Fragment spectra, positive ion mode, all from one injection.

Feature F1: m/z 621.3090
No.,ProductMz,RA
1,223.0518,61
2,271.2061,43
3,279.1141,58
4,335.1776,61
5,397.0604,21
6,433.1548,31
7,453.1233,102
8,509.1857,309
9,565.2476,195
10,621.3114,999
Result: Ion C33H51O7P2+, likely [M+H]+ of C33H50O7P2; structure open. RT 4.7 min.
Assigned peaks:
621.3114 C33H51O7P2+ (precursor)
565.2476 C29H43O7P2+
509.1857 C25H35O7P2+
453.1233 C21H27O7P2+
433.1548 C19H31O7P2+
397.0604 C17H19O7P2+
335.1776 C19H28O3P+
271.2061 C19H27O+
223.0518 C11H12O3P+
Structure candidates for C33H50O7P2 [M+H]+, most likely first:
CC(C)(C)c1ccc(OP2OCC3(CO2)COP(=O)(Oc2ccc(C(C)(C)C)cc2C(C)(C)C)OC3)c(C(C)(C)C)c1, p=0.30
CC(C)(C)c1ccc(OP2(=O)OCC3(CO2)COP(=O)(c2ccc(C(C)(C)C)cc2C(C)(C)C)OC3)c(C(C)(C)C)c1 (in silico), p=0.04
other, p=0.66

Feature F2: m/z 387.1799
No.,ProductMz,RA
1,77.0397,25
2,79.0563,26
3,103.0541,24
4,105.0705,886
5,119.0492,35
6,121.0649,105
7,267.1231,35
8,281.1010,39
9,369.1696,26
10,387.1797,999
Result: Composition C22H27O6+; not identified further. RT 0.5 min.
Assigned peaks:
387.1797 C22H27O6+ (precursor)
281.1010 C14H17O6+
121.0649 C8H9O+
105.0705 C8H9+

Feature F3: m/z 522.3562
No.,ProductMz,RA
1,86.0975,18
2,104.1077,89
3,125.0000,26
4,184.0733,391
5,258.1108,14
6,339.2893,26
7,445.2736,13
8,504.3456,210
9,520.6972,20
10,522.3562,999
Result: lysophosphatidylcholine; LPC 18:1; C26H52NO7P; [M+H]+. RT 1.8 min.
Assigned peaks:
522.3562 C26H53NO7P+ (precursor)
504.3456 C26H51NO6P+
339.2893 C21H39O3+
184.0733 C5H15NO4P+
125.0000 C2H6O4P+
104.1077 C5H14NO+
86.0975 C5H12N+

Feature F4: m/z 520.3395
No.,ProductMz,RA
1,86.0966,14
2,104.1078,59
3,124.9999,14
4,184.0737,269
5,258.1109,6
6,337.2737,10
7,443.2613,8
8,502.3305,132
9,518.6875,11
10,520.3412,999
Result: Lipid: LPC 18:2 (C26H50NO7P, [M+H]+). RT 1.4 min.
Assigned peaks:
520.3412 C26H51NO7P+ (precursor)
502.3305 C26H49NO6P+
184.0737 C5H15NO4P+
124.9999 C2H6O4P+
104.1078 C5H14NO+
86.0966 C5H12N+

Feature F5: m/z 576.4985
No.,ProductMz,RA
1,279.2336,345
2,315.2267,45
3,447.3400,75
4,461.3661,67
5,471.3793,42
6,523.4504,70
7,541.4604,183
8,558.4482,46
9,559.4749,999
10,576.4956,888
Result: Ion C36H66NO4+, likely [M+NH4]+ of C36H62O4; structure open. RT 3.6 min.
Assigned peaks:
576.4956 C36H66NO4+ (precursor)
559.4749 C36H63O4+
541.4604 C36H61O3+
523.4504 C36H59O2+
461.3661 C29H49O4+
279.2336 C18H31O2+

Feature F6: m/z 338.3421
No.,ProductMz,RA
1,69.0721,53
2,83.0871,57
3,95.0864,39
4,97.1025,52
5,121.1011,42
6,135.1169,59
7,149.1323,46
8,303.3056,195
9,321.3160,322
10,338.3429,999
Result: Composition C22H44NO+; not identified further. Likely class: Fatty Acyls. RT 4.6 min.
Assigned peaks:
338.3429 C22H44NO+ (precursor)
321.3160 C22H41O+
303.3056 C22H39+
149.1323 C11H17+
135.1169 C10H15+
121.1011 C9H13+
95.0864 C7H11+

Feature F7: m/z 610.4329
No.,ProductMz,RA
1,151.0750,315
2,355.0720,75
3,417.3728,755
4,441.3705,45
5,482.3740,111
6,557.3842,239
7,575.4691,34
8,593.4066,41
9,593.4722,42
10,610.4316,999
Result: Ion C34H60NO8+, likely [M+NH4]+ of C34H56O8; structure open. Likely class: Prenol lipids. RT 2.9 min.
Assigned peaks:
610.4316 C34H60NO8+ (precursor)
593.4066 C34H57O8+
557.3842 C34H53O6+
482.3740 C32H50O3+•
441.3705 C30H49O2+
417.3728 C28H49O2+
151.0750 C9H11O2+
Structure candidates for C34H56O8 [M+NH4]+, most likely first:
Cc1c(OC2OC(C(=O)O)C(O)C(O)C2O)cc2c(c1C)OC(C)(CCCC(C)CCCC(C)CCCC(C)C)CC2 (in silico), p=0.19
other, p=0.81

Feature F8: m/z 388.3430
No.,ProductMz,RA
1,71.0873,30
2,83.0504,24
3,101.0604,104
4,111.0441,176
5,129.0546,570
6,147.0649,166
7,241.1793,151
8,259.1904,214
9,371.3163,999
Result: Composition C22H46NO4+; not identified further. RT 4.2 min.
Assigned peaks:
371.3163 C22H43O4+
259.1904 C14H27O4+
147.0649 C6H11O4+
129.0546 C6H9O3+
111.0441 C6H7O2+
101.0604 C5H9O2+

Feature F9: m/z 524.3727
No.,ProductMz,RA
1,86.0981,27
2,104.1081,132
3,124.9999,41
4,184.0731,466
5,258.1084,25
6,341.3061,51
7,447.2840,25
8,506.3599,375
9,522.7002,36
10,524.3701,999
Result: Level 3: LPC 18:0 | C26H54NO7P | [M+H]+. RT 2.4 min.
Assigned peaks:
524.3701 C26H55NO7P+ (precursor)
506.3599 C26H53NO6P+
341.3061 C21H41O3+
184.0731 C5H15NO4P+
124.9999 C2H6O4P+
104.1081 C5H14NO+

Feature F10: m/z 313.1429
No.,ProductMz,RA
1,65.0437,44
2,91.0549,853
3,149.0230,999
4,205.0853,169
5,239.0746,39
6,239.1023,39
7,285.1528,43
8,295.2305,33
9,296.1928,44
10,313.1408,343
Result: Benzyl butyl phthalate, CCCCOC(=O)c1ccccc1C(=O)OCc1ccccc1 or a close isomer (C19H20O4, [M+H]+). RT 3.1 min.
Assigned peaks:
313.1408 C19H21O4+ (precursor)
205.0853 C12H13O3+
149.0230 C8H5O3+
91.0549 C7H7+
Structure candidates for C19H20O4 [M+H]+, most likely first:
Benzyl butyl phthalate, CCCCOC(=O)c1ccccc1C(=O)OCc1ccccc1, p=0.42
other, p=0.58

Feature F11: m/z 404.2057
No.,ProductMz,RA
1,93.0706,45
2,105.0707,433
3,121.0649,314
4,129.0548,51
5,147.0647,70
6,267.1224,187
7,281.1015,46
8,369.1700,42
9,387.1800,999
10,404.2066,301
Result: Ion C22H30NO6+, likely [M+NH4]+ of C22H26O6; structure open. RT 0.5 min.
Assigned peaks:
404.2066 C22H30NO6+ (precursor)
387.1800 C22H27O6+
369.1700 C22H25O5+
281.1015 C14H17O6+
267.1224 C14H19O5+
147.0647 C6H11O4+
129.0548 C6H9O3+
121.0649 C8H9O+
105.0707 C8H9+
93.0706 C7H9+
Structure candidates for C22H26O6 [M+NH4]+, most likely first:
Cc1ccc(C2OC3COC(c4ccc(C)cc4)OC3C(C(O)CO)O2)cc1, p=0.47
Cc1cccc(C2OC3COC(c4cccc(C)c4)OC3C(C(O)CO)O2)c1, p=0.06
Cc1ccccc1C1OC2COC(c3ccccc3C)OC2C(C(O)CO)O1, p=0.05
Cc1ccc(C2OCC(C3OC(c4ccc(C)cc4)OC3C(O)CO)O2)cc1, p=0.04
other, p=0.38

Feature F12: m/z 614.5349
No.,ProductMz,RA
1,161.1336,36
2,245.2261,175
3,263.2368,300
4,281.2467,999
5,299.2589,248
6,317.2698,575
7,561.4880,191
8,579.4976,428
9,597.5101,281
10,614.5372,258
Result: Ion C36H72NO6+, likely [M+NH4]+ of C36H68O6; structure open. RT 2.8 min.
Assigned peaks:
614.5372 C36H72NO6+ (precursor)
597.5101 C36H69O6+
579.4976 C36H67O5+
561.4880 C36H65O4+
317.2698 C18H37O4+
299.2589 C18H35O3+
281.2467 C18H33O2+
263.2368 C18H31O+
245.2261 C18H29+

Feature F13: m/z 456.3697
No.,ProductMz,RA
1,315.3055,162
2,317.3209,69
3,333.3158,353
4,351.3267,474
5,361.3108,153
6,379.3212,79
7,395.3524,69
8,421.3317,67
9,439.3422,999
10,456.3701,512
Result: Ion C26H50NO5+, likely [M+NH4]+ of C26H46O5; structure open. RT 4.0 min.
Assigned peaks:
456.3701 C26H50NO5+ (precursor)
439.3422 C26H47O5+
421.3317 C26H45O4+
395.3524 C25H47O3+
379.3212 C24H43O3+
361.3108 C24H41O2+
351.3267 C23H43O2+
333.3158 C23H41O+
317.3209 C23H41+
315.3055 C23H39+
Structure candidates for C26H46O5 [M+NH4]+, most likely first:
CCCCCCCCCCCCCCCCCC=C1CC(CO)(COC(C)=O)OC1=O, p=0.46
other, p=0.54

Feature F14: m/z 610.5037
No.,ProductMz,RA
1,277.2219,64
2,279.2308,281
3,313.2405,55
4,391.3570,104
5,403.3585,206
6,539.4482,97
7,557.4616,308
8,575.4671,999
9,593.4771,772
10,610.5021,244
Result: Ion C36H68NO6+, likely [M+NH4]+ of C36H64O6; structure open. RT 2.3 min.
Assigned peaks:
610.5021 C36H68NO6+ (precursor)
593.4771 C36H65O6+
575.4671 C36H63O5+
539.4482 C36H59O3+
403.3585 C27H47O2+
391.3570 C26H47O2+
279.2308 C18H31O2+

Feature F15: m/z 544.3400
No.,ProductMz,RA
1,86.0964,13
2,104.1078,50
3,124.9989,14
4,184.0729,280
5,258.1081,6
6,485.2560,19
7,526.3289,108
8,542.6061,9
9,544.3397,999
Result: Level 3: LPC 20:4 | C28H50NO7P | [M+H]+. RT 1.3 min.
Assigned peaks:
544.3397 C28H51NO7P+ (precursor)
526.3289 C28H49NO6P+
184.0729 C5H15NO4P+
124.9989 C2H6O4P+
104.1078 C5H14NO+
86.0964 C5H12N+

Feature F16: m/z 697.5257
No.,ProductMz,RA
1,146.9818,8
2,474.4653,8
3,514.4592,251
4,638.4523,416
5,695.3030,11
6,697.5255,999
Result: Lipid SM 32:1;O2 (C37H75N2O6P, [M+Na]+); chains and positions are not fixed. RT 5.1 min.
Assigned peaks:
697.5255 C37H75N2NaO6P+ (precursor)
638.4523 C34H66NNaO6P+

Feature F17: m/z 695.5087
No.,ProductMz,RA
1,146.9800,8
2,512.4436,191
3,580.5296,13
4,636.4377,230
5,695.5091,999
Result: Ion C37H73N2NaO6P+, likely [M+Na]+ of C37H73N2O6P; structure open. Likely class: Sphingolipids. RT 4.5 min.
Assigned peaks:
695.5091 C37H73N2NaO6P+ (precursor)
636.4377 C34H64NNaO6P+

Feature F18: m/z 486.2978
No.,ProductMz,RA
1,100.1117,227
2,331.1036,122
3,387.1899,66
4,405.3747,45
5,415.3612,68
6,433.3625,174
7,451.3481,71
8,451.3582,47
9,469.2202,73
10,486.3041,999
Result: No confident match or formula. RT 0.8 min.

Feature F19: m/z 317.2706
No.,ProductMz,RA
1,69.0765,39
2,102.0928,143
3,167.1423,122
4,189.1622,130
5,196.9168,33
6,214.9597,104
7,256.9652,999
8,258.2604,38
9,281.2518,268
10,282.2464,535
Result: No annotation. RT 1.8 min.

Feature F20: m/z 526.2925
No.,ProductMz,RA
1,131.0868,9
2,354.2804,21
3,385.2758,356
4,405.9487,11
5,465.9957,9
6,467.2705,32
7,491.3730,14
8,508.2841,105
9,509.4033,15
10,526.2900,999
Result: LPE 22:6, C27H44NO7P, [M+H]+; lysophosphatidylethanolamine by its class-specific fragments. RT 1.2 min.
Assigned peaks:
526.2900 C27H45NO7P+ (precursor)
508.2841 C27H43NO6P+
385.2758 C25H37O3+
354.2804 C24H36NO+

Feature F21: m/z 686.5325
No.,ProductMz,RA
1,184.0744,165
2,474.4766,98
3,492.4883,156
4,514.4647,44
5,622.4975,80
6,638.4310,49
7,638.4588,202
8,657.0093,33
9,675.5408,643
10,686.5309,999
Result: Unassigned. RT 5.1 min.

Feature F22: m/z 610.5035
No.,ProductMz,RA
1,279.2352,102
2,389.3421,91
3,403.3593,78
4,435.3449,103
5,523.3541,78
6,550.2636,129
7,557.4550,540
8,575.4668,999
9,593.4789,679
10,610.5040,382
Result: Ion C36H68NO6+, likely [M+NH4]+ of C36H64O6; structure open. RT 1.7 min.
Assigned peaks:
610.5040 C36H68NO6+ (precursor)
593.4789 C36H65O6+
575.4668 C36H63O5+
557.4550 C36H61O4+
435.3449 C27H47O4+
403.3593 C27H47O2+
389.3421 C26H45O2+

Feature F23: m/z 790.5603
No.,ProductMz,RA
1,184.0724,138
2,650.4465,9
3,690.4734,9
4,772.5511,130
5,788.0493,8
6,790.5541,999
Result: Unassigned. RT 3.6 min.

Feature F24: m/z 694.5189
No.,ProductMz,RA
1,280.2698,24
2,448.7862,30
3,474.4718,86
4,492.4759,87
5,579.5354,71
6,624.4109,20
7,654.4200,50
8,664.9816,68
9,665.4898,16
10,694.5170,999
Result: Unassigned. RT 5.1 min.

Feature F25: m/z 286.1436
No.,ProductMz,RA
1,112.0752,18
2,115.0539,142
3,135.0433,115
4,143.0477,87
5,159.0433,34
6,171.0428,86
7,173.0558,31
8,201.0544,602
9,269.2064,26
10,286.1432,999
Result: Neutral formula C17H19NO3 ([M+H]+); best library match Piperine, SMILES O=C(C=CC=Cc1ccc2c(c1)OCO2)N1CCCCC1. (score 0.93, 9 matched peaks). RT 0.6 min.
Assigned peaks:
286.1432 C17H20NO3+ (precursor)
201.0544 C12H9O3+ (piece *C(=O)C=CC=Cc1ccc2c(c1)OCO2)
159.0433 C10H7O2+
135.0433 C8H7O2+
115.0539 C9H7+
112.0752 C6H10NO+ (piece *C(=O)N1CCCCC1)

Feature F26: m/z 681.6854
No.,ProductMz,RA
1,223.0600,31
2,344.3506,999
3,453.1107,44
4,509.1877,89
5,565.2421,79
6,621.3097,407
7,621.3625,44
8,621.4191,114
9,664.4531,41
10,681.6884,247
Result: No annotation. RT 4.6 min.

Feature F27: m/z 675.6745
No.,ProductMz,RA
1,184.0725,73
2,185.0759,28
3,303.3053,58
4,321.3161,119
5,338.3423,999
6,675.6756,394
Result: Composition C44H87N2O2+; not identified further. RT 4.5 min.
Assigned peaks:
675.6756 C44H87N2O2+ (precursor)
338.3423 C22H44NO+
321.3161 C22H41O+
303.3053 C22H39+

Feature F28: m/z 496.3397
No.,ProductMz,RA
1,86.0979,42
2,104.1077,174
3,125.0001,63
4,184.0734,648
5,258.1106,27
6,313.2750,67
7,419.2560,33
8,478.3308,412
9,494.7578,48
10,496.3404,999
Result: Lipid: LPC 16:0 (C24H50NO7P, [M+H]+). RT 1.6 min.
Assigned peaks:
496.3404 C24H51NO7P+ (precursor)
478.3308 C24H49NO6P+
419.2560 C21H40O6P+
313.2750 C19H37O3+
258.1106 C8H21NO6P+
184.0734 C5H15NO4P+
125.0001 C2H6O4P+
104.1077 C5H14NO+

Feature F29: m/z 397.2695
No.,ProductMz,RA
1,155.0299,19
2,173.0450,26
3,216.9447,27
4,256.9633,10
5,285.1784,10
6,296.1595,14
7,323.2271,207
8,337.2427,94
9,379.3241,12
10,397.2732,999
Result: Not annotated. RT 3.7 min.

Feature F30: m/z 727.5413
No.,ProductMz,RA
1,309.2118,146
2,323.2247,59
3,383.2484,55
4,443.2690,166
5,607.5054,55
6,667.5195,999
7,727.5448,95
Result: No confident match or formula. RT 3.2 min.

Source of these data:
Species: Homo sapiens
Sample: material: plasma
Dataset: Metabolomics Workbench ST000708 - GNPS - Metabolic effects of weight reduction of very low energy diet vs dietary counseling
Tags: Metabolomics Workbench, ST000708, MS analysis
